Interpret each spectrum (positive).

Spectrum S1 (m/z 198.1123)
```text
120.0445 [5] C7H6NO+ loss of C3H10O2,
122.0602 [4] C7H8NO+ loss of C3H8O2,
123.0679 [6],
134.0600 [2],
138.0913 [3],
151.0627 [16] C8H9NO2+•,
166.0862 [100] C9H12NO2+ loss of CH4O,
180.1003 [3],
180.1381 [2],
198.1119 [12] C10H16NO3+ precursor
```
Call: Likely formula C10H15NO3 ([M+H]+, ion C10H16NO3+). Observed at 2.1 min.

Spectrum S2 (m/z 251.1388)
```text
86.0970 [4] C5H12N+ loss of C8H7NO3,
122.0602 [9] C7H8NO+ loss of C6H11NO2,
140.0706 [27] C7H10NO2+ loss of C6H9NO,
145.1013 [3] C11H13+ loss of C2H6N2O3,
176.1071 [5] C11H14NO+ loss of C2H5NO2,
205.1360 [6],
206.1178 [6] C12H16NO2+ loss of CH3NO,
233.1291 [29] C13H17N2O2+ loss of H2O,
234.1123 [16] C13H16NO3+ loss of NH3,
251.1382 [100] C13H19N2O3+ precursor
```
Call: Composition C13H19N2O3+; not identified further. Observed at 2.7 min.

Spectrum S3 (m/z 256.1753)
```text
86.0970 [3],
89.0602 [100] C4H9O2+ loss of C6H17NO4,
133.0859 [70] C6H13O3+ loss of C4H13NO3,
151.0965 [7] C6H15O4+ loss of C4H11NO2,
177.1124 [11] C8H17O4+ loss of C2H9NO2,
195.1231 [6] C8H19O5+ loss of C2H7NO,
196.1330 [3],
238.1414 [6],
238.1805 [4],
239.1488 [79] C10H23O6+ loss of NH3
```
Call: C10H22O6, seen as [M+NH4]+; assigned to pentaethylene glycol, OCCOCCOCCOCCOCCO. Class: Organooxygen compounds. Observed at 2.6 min.
Structure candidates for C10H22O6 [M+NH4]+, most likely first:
- pentaethylene glycol, OCCOCCOCCOCCOCCO, p=90%
- none of these, p=10%

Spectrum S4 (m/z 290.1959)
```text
85.0653 [88] C5H9O+,
99.0444 [37] C5H7O2+ loss of C9H21NO3,
119.0857 [84] C9H11+ loss of C5H17NO5,
127.0754 [33] C7H11O2+ loss of C7H17NO3,
137.0960 [84] C9H13O+ loss of C5H15NO4,
161.1323 [30] C12H17+ loss of C2H11NO5,
207.1378 [86] C13H19O2+ loss of CH9NO3,
225.1483 [70] C13H21O3+ loss of CH7NO2,
254.1749 [67] C14H24NO3+ loss of 2 H2O,
272.1855 [100] C14H26NO4+ loss of H2O
```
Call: Composition C14H28NO5+; not identified further. Observed at 2.3 min.

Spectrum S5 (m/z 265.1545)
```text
84.0813 [5] C5H10N+ loss of C9H11NO3,
86.0971 [5] C5H12N+ loss of C9H9NO3,
219.1136 [3] C12H15N2O2+ loss of C2H6O,
221.1285 [9] C12H17N2O2+ loss of C2H4O,
229.1357 [3],
247.1080 [8],
247.1442 [18] C14H19N2O2+ loss of H2O,
248.0897 [3],
248.1271 [4],
265.1561 [100] C14H21N2O3+ precursor
```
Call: Composition C14H21N2O3+; not identified further. Observed at 2.7 min.

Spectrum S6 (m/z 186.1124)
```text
85.0654 [16] C5H9O+ loss of C4H7NO2,
93.0703 [10] C7H9+ loss of C2H7NO3,
111.0807 [67] C7H11O+ loss of C2H5NO2,
126.0551 [15] C6H8NO2+ loss of C3H8O,
126.0915 [16] C7H12NO+ loss of C2H4O2,
137.0597 [23] C8H9O2+ loss of CH7NO,
144.0654 [9] C6H10NO3+ loss of C3H6,
155.0703 [16] C8H11O3+ loss of CH5N,
168.1019 [100] C9H14NO2+ loss of H2O,
186.1125 [92] C9H16NO3+ precursor
```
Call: Composition C9H16NO3+; not identified further. Observed at 2.3 min.

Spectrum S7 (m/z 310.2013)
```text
124.1122 [30] C8H14N+ loss of C9H14O4,
184.1333 [6] C10H18NO2+ loss of C7H10O2,
238.1077 [3] C12H16NO4+ loss of C5H12,
266.2115 [4] C16H28NO2+ loss of CO2,
282.2164 [3],
292.1208 [3],
292.1912 [3] C17H26NO3+ loss of H2O,
293.1147 [3],
293.1486 [4],
310.2015 [100] C17H28NO4+ precursor
```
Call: Ion formula probably C17H28NO4+. Observed at 2.8 min.

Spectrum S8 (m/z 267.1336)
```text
120.0810 [58] C8H10N+ loss of C5H9NO4,
161.0967 [7] C11H13O+ loss of C2H6N2O3,
166.0862 [72] C9H12NO2+ loss of C4H7NO2,
204.1020 [10] C12H14NO2+ loss of CH5NO2,
221.1305 [21],
222.1129 [10] C12H16NO3+ loss of CH3NO,
231.1128 [15] C13H15N2O2+ loss of 2 H2O,
249.1244 [44] C13H17N2O3+ loss of H2O,
250.1057 [15],
267.1333 [100] C13H19N2O4+ precursor
```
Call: Likely formula C13H18N2O4 ([M+H]+, ion C13H19N2O4+). Class: Carboxylic acids and derivatives. Observed at 2.5 min.

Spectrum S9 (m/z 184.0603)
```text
106.0291 [10] C6H4NO+ loss of C2H6O3,
110.0603 [9] C6H8NO+ loss of C2H2O3,
124.0757 [12],
138.0910 [9],
142.0499 [82] C6H8NO3+ loss of C2H2O,
142.0859 [8],
152.0705 [7],
166.0859 [12],
170.0447 [100] C7H8NO4+ loss of CH2,
184.0606 [28] C8H10NO4+ precursor
```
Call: Likely formula C8H9NO4 ([M+H]+, ion C8H10NO4+). Class: Pyridines and derivatives. Observed at 2.1 min.
Structure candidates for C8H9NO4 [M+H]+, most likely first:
- methyl 5-(dihydroxymethyl)pyridine-2-carboxylate, COC(=O)c1ccc(C(O)O)cn1, p=16%
- none of these, p=84%

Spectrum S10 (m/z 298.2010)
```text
95.0861 [8] C7H11+,
126.0550 [33] C6H8NO2+ loss of C10H20O2,
137.0959 [10] C9H13O+ loss of C7H15NO3,
164.1067 [10] C10H14NO+ loss of C6H14O3,
168.1019 [27] C9H14NO2+ loss of C7H14O2,
186.1124 [57] C9H16NO3+ loss of C7H12O,
264.1226 [15],
280.1901 [41],
281.1131 [10],
298.2010 [100] C16H28NO4+ precursor
```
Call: Composition C16H28NO4+; not identified further. Observed at 2.0 min.

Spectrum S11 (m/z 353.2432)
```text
138.1279 [6] C9H16N+,
166.1226 [23] C10H16NO+ loss of C9H17NO3,
184.1332 [20] C10H18NO2+ loss of C9H15NO2,
200.1432 [11],
240.0952 [11],
242.1537 [7] C16H20NO+ loss of C3H13NO3,
260.1643 [10] C16H22NO2+ loss of C3H11NO2,
317.2220 [45] C19H29N2O2+ loss of 2 H2O,
335.2327 [92] C19H31N2O3+ loss of H2O,
353.2444 [100] C19H33N2O4+ precursor
```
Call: Likely formula C19H32N2O4 ([M+H]+, ion C19H33N2O4+). Observed at 2.3 min.

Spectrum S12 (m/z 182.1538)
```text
79.0549 [4] C6H7+ loss of C5H13NO,
81.0704 [64] C6H9+ loss of C5H11NO,
91.0547 [16] C7H7+ loss of C4H13NO,
93.0703 [9] C7H9+ loss of C4H11NO,
105.0702 [5] C8H9+ loss of C3H11NO,
107.0858 [5] C8H11+ loss of C3H9NO,
123.1170 [51] C9H15+ loss of C2H5NO,
133.1012 [42] C10H13+ loss of CH7NO,
151.1118 [22] C10H15O+ loss of CH5N,
182.1539 [100] C11H20NO+ precursor
```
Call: Composition C11H20NO+; not identified further. Observed at 2.5 min.

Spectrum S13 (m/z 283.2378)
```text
84.0814 [60] C5H10N+ loss of C11H21NO2,
127.0756 [21] C7H11O2+ loss of C9H20N2,
144.1020 [41] C7H14NO2+ loss of C9H17N,
194.1175 [13],
196.1337 [13] C11H18NO2+ loss of C5H13N,
198.1489 [19] C11H20NO2+ loss of C5H11N,
212.1644 [77] C12H22NO2+ loss of C4H9N,
265.1212 [15],
266.2114 [14] C16H28NO2+ loss of NH3,
283.2386 [100] C16H31N2O2+ precursor
```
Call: Ion formula probably C16H31N2O2+. Observed at 2.7 min.

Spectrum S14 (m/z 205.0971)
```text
118.0654 [12] C8H8N+ loss of C3H5NO2,
132.0809 [5] C9H10N+ loss of C2H3NO2,
144.0807 [14] C10H10N+ loss of CH3NO2,
146.0600 [89] C9H8NO+ loss of C2H5NO,
159.0918 [9] C10H11N2+ loss of CH2O2,
170.0600 [5] C11H8NO+ loss of H2O + NH3,
188.0706 [100] C11H10NO2+ loss of NH3,
205.0974 [13] C11H13N2O2+ precursor
```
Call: [M+H]+ of Tryptophan (C11H12N2O2); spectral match. NC(Cc1c[nH]c2ccccc12)C(=O)O Could also be O=C(O)CNCc1c[nH]c2ccccc12. Belongs to Indoles and derivatives. Observed at 2.5 min.

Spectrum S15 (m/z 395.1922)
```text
84.0449 [24] C4H6NO+,
119.0816 [100] C4H11N2O2+,
120.0809 [53] C8H10N+,
166.0859 [40] C9H12NO2+,
184.1078 [18] C8H14N3O2+,
195.0763 [42] C9H11N2O3+,
212.1030 [22] C9H14N3O3+ loss of C9H13NO3,
230.1131 [76] C9H16N3O4+ loss of C9H11NO2,
317.1129 [18] C16H17N2O5+ loss of C2H10N2O,
377.1823 [18] C18H25N4O5+ loss of H2O
```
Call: Likely formula C18H26N4O6 ([M+H]+, ion C18H27N4O6+). Class: Polypeptides. Observed at 2.9 min.
Structure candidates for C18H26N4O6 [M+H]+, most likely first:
- Thr-Gln-Phe, CC(O)C(N)C(=O)NC(CCC(N)=O)C(=O)NC(Cc1ccccc1)C(=O)O, p=48%
- none of these, p=52%

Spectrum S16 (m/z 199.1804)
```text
93.0705 [5] C7H9+ loss of C4H14N2O,
106.9923 [6],
107.0859 [4] C8H11+ loss of C3H12N2O,
114.0916 [100] C6H12NO+ loss of C5H11N,
125.0027 [7],
131.1180 [61] C6H15N2O+ loss of C5H8,
135.0807 [4],
139.0755 [5],
158.0028 [5],
199.1803 [15] C11H23N2O+ precursor
```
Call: Likely formula C11H22N2O ([M+H]+, ion C11H23N2O+). Observed at 2.3 min.
Structure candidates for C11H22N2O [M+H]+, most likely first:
- CC(=O)NCCCCNC1CCCC1, p=16%
- none of these, p=84%

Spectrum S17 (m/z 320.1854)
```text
202.1231 [2] C13H16NO+ loss of C5H10O3,
230.1537 [12] C15H20NO+ loss of C3H6O3,
246.1489 [8] C15H20NO2+ loss of C3H6O2,
258.1483 [4],
276.1615 [2],
279.1321 [2],
302.1450 [4],
302.1812 [4],
303.1328 [3],
320.1860 [100] C18H26NO4+ precursor
```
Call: Composition C18H26NO4+; not identified further. Observed at 2.7 min.

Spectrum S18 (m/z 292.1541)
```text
96.0812 [3] C6H10N+ loss of C10H12O4,
136.0615 [2] C4H10NO4+ loss of C12H12,
176.1431 [2] C12H18N+ loss of C4H4O4,
247.1453 [2],
251.1384 [2],
264.1438 [2],
274.1114 [3],
274.1445 [10] C16H20NO3+ loss of H2O,
275.1403 [3],
292.1553 [100] C16H22NO4+ precursor
```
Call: Composition C16H22NO4+; not identified further. Observed at 2.2 min.

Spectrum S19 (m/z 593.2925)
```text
141.1023 [69] C7H13N2O+,
169.0971 [100] C8H13N2O2+,
173.0919 [20] C7H13N2O3+,
182.0815 [32] C9H12NO3+,
252.1339 [22] C10H16N6O2+•,
265.1184 [21] C13H17N2O4+,
270.1449 [60] C12H20N3O4+,
283.1286 [48] C13H19N2O5+,
433.2089 [38] C21H29N4O6+ loss of C6H12N2O3,
451.2184 [80] C21H31N4O7+ loss of C6H10N2O2
```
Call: Likely formula C27H40N6O9 ([M+H]+, ion C27H41N6O9+). Class: Polypeptides. Observed at 2.8 min.
Structure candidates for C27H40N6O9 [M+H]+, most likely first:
- CC(N)C(=O)NC(C)C(=O)N1CCCC1C(=O)NC(C)C(=O)NC(C(=O)NC(Cc1ccc(O)cc1)C(=O)O)C(C)O (in silico), p=16%
- none of these, p=84%

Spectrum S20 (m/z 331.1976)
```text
84.0449 [14] C4H6NO+,
86.0969 [25] C5H12N+,
89.0715 [100] C3H9N2O+,
132.1020 [17] C6H14NO2+ loss of C8H13N3O3,
154.0978 [14] C7H12N3O+ loss of C7H15NO4,
155.0812 [15] C7H11N2O2+ loss of C7H16N2O3,
166.0499 [40] C8H8NO3+ loss of C6H19N3O2,
183.0765 [75] C8H11N2O3+ loss of C6H16N2O2,
200.1029 [90] C8H14N3O3+ loss of C6H13NO2,
242.1496 [15] C11H20N3O3+ loss of C3H7NO2
```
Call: Likely formula C14H26N4O5 ([M+H]+, ion C14H27N4O5+). Class: Polypeptides. Observed at 2.4 min.

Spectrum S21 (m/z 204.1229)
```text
86.0969 [15],
97.0652 [13] C6H9O+ loss of C3H9NO3,
112.0761 [18],
120.0808 [20],
126.0915 [100],
129.0913 [19] C7H13O2+ loss of C2H5NO2,
138.0552 [14],
154.0862 [81] C8H12NO2+ loss of CH6O2,
158.1177 [15] C8H16NO2+ loss of CH2O2,
204.1221 [33] C9H18NO4+ precursor
```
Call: Composition C9H18NO4+; not identified further. Observed at 2.2 min.

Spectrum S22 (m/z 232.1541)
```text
85.0289 [100] C4H5O2+ loss of C7H17NO2,
86.0970 [14] C5H12N+ loss of C6H10O4,
87.1001 [8],
98.0601 [3],
112.0758 [3],
140.0706 [5],
144.1016 [3],
173.0807 [14] C8H13O4+ loss of C3H9N,
185.9911 [3],
186.1271 [3]
```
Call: Level 3: CAR 4:0 | C11H21NO4 | [M+H]+. Observed at 2.1 min.

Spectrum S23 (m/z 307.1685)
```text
84.0449 [18] C4H6NO+,
84.0813 [100] C5H10N+,
86.0606 [8] C4H8NO+,
146.0810 [9] C6H12NO3+ loss of C7H15NOS,
169.1335 [14] C9H17N2O+ loss of C4H10O3S,
215.1389 [92] C10H19N2O3+ loss of C3H8OS,
243.1703 [95] C12H23N2O3+ loss of CH4OS,
289.1181 [13],
289.1546 [12],
307.1676 [92] C13H27N2O4S+ precursor
```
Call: C13H27N2O4S+ fits the precursor and fragments; [M+H]+ of C13H26N2O4S. Structure not assigned. Observed at 2.5 min.

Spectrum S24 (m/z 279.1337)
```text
80.9485 [5],
163.0866 [15] C9H11N2O+ loss of C5H8O3,
180.1018 [4] C10H14NO2+ loss of C4H5NO2,
216.1018 [6] C13H14NO2+ loss of CH5NO2,
219.0571 [9],
233.1297 [23] C13H17N2O2+ loss of CH2O2,
234.1120 [7],
261.1245 [25] C14H17N2O3+ loss of H2O,
262.1059 [7],
279.1346 [100] C14H19N2O4+ precursor
```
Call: Likely formula C14H18N2O4 ([M+H]+, ion C14H19N2O4+). Observed at 2.6 min.

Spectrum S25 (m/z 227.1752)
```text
79.0549 [3] C6H7+ loss of C6H16N2O2,
90.9770 [5],
96.0812 [21] C6H10N+ loss of C6H13NO2,
97.0652 [1] C6H9O+ loss of C6H14N2O,
113.1076 [4] C6H13N2+ loss of C6H10O2,
114.0916 [14] C6H12NO+ loss of C6H11NO,
149.0960 [1] C10H13O+ loss of C2H10N2O,
209.1294 [1],
209.1648 [20] C12H21N2O+ loss of H2O,
227.1752 [100] C12H23N2O2+ precursor
```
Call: Composition C12H23N2O2+; not identified further. Observed at 2.4 min.

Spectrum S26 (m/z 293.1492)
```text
84.0450 [3] C4H6NO+,
86.0968 [4] C5H12N+,
136.0756 [10] C8H10NO+ loss of C7H11NO3,
182.0810 [4] C9H12NO3+ loss of C6H9NO,
231.1506 [4] C14H19N2O+ loss of CH2O3,
247.1088 [7] C13H15N2O3+ loss of C2H6O,
247.1459 [5],
275.1028 [4],
275.1390 [27] C15H19N2O3+ loss of H2O,
293.1502 [100] C15H21N2O4+ precursor
```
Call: Composition C15H21N2O4+; not identified further. Observed at 2.7 min.

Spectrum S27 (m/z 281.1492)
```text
124.0757 [7] C7H10NO+ loss of C7H11NO3,
136.0619 [7],
140.0707 [3] C7H10NO2+ loss of C7H11NO2,
162.0407 [5],
235.1444 [3] C13H19N2O2+ loss of CH2O2,
245.1291 [16] C14H17N2O2+ loss of 2 H2O,
263.1034 [4],
263.1393 [29] C14H19N2O3+ loss of H2O,
264.1226 [6],
281.1503 [100] C14H21N2O4+ precursor
```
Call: Ion formula probably C14H21N2O4+. Observed at 2.4 min.

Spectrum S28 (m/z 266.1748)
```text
86.0969 [3] C5H12N+ loss of C10H12O3,
167.0815 [3],
180.1378 [2] C11H18NO+ loss of C4H6O2,
198.1124 [6] C10H16NO3+ loss of C5H8,
207.1127 [1],
221.1283 [2],
248.1270 [3],
248.1658 [2] C15H22NO2+ loss of H2O,
249.1232 [4],
266.1751 [100] C15H24NO3+ precursor
```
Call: Composition C15H24NO3+; not identified further. Observed at 2.4 min.

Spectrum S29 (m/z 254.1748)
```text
87.0445 [7] C4H7O2+ loss of C10H17NO,
89.0602 [6],
103.0393 [2] C4H7O3+ loss of C10H17N,
120.0808 [3] C8H10N+ loss of C6H14O3,
133.0860 [3],
209.1381 [3],
236.1262 [4],
236.1641 [6],
237.1233 [5],
254.1750 [100] C14H24NO3+ precursor
```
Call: Composition C14H24NO3+; not identified further. Observed at 2.5 min.

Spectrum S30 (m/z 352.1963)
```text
83.0497 [13] C5H7O+,
85.0290 [38] C4H5O2+,
86.0970 [11] C5H12N+,
97.0653 [29] C6H9O+,
112.0759 [12] C6H10NO+,
120.0809 [20] C8H10N+,
125.0601 [12] C7H9O2+,
143.0702 [28] C7H11O3+,
174.1125 [100] C8H16NO3+ loss of C7H14O5,
334.1841 [16]
```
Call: Ion formula probably C15H30NO8+. Observed at 2.3 min.

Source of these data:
Source given for the study: environmental samples
Instrument: Q Exactive
Preparation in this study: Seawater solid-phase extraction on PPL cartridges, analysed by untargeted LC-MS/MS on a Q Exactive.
Extract: PPL solid-phase extraction
Material: coastal sea water DOM
Study: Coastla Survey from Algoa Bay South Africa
